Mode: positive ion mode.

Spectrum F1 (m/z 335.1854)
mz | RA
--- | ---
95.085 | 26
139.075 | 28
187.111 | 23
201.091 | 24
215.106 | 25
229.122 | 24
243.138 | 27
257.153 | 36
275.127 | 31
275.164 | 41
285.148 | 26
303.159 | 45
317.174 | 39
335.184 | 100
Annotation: The ion is C19H27O5+. RT 8.9 min.
Annotated peaks: 95.085: C7H11+; 139.075: C8H11O2+; 187.111: C13H15O+; 201.091: C13H13O2+; 215.106: C14H15O2+; 229.122: C15H17O2+; 243.138: C16H19O2+; 257.153: C17H21O2+; 275.127: C16H19O4+; 275.164: C17H23O3+; 285.148: C18H21O3+; 303.159: C18H23O4+; 317.174: C19H25O4+; 335.184: C19H27O5+ precursor

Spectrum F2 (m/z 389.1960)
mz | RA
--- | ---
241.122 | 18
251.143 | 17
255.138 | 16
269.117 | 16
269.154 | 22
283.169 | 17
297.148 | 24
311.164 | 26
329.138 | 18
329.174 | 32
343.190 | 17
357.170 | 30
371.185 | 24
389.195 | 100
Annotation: The ion is C22H29O6+. RT 8.9 min.
Annotated peaks: 241.122: C16H17O2+; 251.143: C18H19O+; 255.138: C17H19O2+; 269.117: C17H17O3+; 269.154: C18H21O2+; 283.169: C19H23O2+; 297.148: C19H21O3+; 311.164: C20H23O3+; 329.138: C19H21O5+; 329.174: C20H25O4+; 343.190: C21H27O4+; 357.170: C21H25O5+; 371.185: C22H27O5+; 389.195: C22H29O6+ precursor

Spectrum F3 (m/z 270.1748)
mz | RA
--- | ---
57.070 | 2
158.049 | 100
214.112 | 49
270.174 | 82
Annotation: Ion C12H24N5S+, likely [M+H]+ of C12H23N5S; structure open. Class: Triazines. RT 8.9 min.
Ranked candidates for C12H23N5S [M+H]+: CSc1nc(NC(C)(C)C)nc(NC(C)(C)C)n1 (45%); not listed (55%)
Annotated peaks: 214.112: C8H16N5S+; 270.174: C12H24N5S+ precursor

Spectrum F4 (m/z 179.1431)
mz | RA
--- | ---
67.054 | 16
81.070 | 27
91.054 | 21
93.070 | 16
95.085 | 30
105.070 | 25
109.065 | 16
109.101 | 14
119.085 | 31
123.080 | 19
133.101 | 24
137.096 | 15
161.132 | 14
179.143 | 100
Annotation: The ion is C12H19O+. RT 8.9 min.
Annotated peaks: 67.054: C5H7+; 81.070: C6H9+; 91.054: C7H7+; 93.070: C7H9+; 95.085: C7H11+; 105.070: C8H9+; 109.065: C7H9O+; 109.101: C8H13+; 119.085: C9H11+; 123.080: C8H11O+; 133.101: C10H13+; 137.096: C9H13O+; 161.132: C12H17+; 179.143: C12H19O+ precursor

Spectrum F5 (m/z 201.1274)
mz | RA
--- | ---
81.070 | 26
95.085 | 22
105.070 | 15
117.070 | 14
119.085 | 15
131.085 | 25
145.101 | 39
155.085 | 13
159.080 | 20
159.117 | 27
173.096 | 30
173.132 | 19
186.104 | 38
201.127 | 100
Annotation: The ion is C14H17O+. RT 9.0 min.
Annotated peaks: 81.070: C6H9+; 95.085: C7H11+; 105.070: C8H9+; 117.070: C9H9+; 119.085: C9H11+; 131.085: C10H11+; 145.101: C11H13+; 155.085: C12H11+; 159.080: C11H11O+; 159.117: C12H15+; 173.096: C12H13O+; 173.132: C13H17+; 186.104: C13H14O+•; 201.127: C14H17O+ precursor

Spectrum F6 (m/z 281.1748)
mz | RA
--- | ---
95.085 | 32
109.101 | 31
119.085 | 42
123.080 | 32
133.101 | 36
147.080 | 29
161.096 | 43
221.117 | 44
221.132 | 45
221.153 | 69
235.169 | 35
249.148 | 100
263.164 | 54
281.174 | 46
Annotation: The ion is C16H25O4+. RT 9.0 min.
Annotated peaks: 95.085: C7H11+; 109.101: C8H13+; 119.085: C9H11+; 123.080: C8H11O+; 133.101: C10H13+; 147.080: C10H11O+; 161.096: C11H13O+; 221.117: C13H17O3+; 221.153: C14H21O2+; 235.169: C15H23O2+; 249.148: C15H21O3+; 263.164: C16H23O3+; 281.174: C16H25O4+ precursor

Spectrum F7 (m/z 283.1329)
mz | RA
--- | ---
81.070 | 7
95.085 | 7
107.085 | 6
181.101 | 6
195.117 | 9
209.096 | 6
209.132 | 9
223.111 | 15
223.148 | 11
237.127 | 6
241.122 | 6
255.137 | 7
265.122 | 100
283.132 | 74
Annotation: The ion is C18H19O3+. RT 9.0 min.
Annotated peaks: 81.070: C6H9+; 95.085: C7H11+; 107.085: C8H11+; 181.101: C14H13+; 195.117: C15H15+; 209.096: C15H13O+; 209.132: C16H17+; 223.111: C16H15O+; 237.127: C17H17O+; 241.122: C16H17O2+; 255.137: C17H19O2+; 265.122: C18H17O2+; 283.132: C18H19O3+ precursor

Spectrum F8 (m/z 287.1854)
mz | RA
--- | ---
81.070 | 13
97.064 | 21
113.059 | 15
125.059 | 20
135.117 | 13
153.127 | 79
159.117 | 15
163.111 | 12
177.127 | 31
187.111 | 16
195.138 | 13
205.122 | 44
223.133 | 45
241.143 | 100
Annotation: Ion C15H27O5+, likely [M+H]+ of C15H26O5; structure open. RT 9.0 min.
Annotated peaks: 81.070: C6H9+; 97.064: C6H9O+; 113.059: C6H9O2+; 125.059: C7H9O2+; 135.117: C10H15+; 153.127: C10H17O+; 159.117: C12H15+; 177.127: C12H17O+; 187.111: C13H15O+; 195.138: C12H19O2+; 205.122: C13H17O2+; 223.133: C13H19O3+; 241.143: C13H21O4+

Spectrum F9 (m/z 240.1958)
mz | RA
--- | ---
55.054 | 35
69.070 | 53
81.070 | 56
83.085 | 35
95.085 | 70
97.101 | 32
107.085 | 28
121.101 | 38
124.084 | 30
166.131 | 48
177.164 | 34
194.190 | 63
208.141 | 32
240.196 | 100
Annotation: The ion is C14H26NO2+. RT 9.1 min.
Annotated peaks: 55.054: C4H7+; 69.070: C5H9+; 81.070: C6H9+; 83.085: C6H11+; 95.085: C7H11+; 97.101: C7H13+; 107.085: C8H11+; 121.101: C9H13+; 177.164: C13H21+; 194.190: C13H24N+; 240.196: C14H26NO2+ precursor

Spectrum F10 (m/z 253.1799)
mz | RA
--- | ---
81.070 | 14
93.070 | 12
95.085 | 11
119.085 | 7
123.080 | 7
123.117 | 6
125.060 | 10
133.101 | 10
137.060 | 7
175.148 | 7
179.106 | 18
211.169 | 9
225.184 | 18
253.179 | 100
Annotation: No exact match. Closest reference: b-Caryophyllene oxide, C=C1CCC2OC2(C)CCC2C1CC2(C)C ([M+H]+ 221.1900), shifted by +31.9898 (+O2). Ion C15H25O3+, neutral C15H24O3. The link is tentative. RT 9.1 min.
Annotated peaks: 81.070: C6H9+; 93.070: C7H9+; 95.085: C7H11+; 119.085: C9H11+; 123.080: C8H11O+; 123.117: C9H15+; 125.060: C7H9O2+; 133.101: C10H13+; 137.060: C8H9O2+; 175.148: C13H19+; 179.106: C11H15O2+; 253.179: C15H25O3+ precursor

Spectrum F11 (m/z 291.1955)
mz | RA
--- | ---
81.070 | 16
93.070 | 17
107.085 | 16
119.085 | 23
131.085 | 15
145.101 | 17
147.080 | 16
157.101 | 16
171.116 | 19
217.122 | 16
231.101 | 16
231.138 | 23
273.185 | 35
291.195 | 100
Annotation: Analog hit: parthenolide | C=C1C(=O)OC2C1CCC(C)=CCCC1(C)OC21 | [M+H]+ | delta +42.0470 | +C3H6. Likely C18H26O3, observed as [M+H]+. Treat the relationship as a lead only. RT 9.1 min.
Annotated peaks: 81.070: C6H9+; 93.070: C7H9+; 107.085: C8H11+; 119.085: C9H11+; 131.085: C10H11+; 145.101: C11H13+; 147.080: C10H11O+; 157.101: C12H13+; 171.116: C13H15+; 217.122: C14H17O2+; 231.138: C15H19O2+; 273.185: C18H25O2+; 291.195: C18H27O3+ precursor

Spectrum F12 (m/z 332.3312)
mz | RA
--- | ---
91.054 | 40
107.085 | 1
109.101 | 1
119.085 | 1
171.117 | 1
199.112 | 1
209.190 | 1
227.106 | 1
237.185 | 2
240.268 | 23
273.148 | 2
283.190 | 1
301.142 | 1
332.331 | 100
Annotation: [M]+ of C23H42N: Benzyl-dimethyl-tetradecylammonium, CCCCCCCCCCCCCC[N+](C)(C)Cc1ccccc1, or an isomer much like it. RT 9.1 min.
Ranked candidates for C23H42N [M]+: Benzyl-dimethyl-tetradecylammonium, CCCCCCCCCCCCCC[N+](C)(C)Cc1ccccc1 (92%); not listed (8%)
Annotated peaks: 91.054: C7H7+; 240.268: C16H34N+; 332.331: C23H42N+ precursor

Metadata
MS platform: Orbitrap Fusion Lumos
Sample: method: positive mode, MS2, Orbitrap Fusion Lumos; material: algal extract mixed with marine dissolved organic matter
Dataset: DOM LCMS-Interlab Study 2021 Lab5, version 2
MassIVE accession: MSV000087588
